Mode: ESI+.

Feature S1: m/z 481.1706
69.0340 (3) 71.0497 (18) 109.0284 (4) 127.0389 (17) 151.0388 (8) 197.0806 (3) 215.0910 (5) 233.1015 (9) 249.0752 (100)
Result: Composition C23H29O11+; not identified further. (p = 0.97). Eluted at 327 s.
Peak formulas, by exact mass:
- m/z 71.0497 C4H7O+
- m/z 109.0284 C6H5O2+
- m/z 127.0389 C6H7O3+
- m/z 151.0388 C8H7O3+
- m/z 215.0910 C10H15O5+
- m/z 233.1015 C10H17O6+
- m/z 249.0752 C13H13O5+

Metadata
Source: Aloe camperi
Instrument: Orbitrap Fusion
Material: stem
Setting: botanical garden, adult live plants
Dataset: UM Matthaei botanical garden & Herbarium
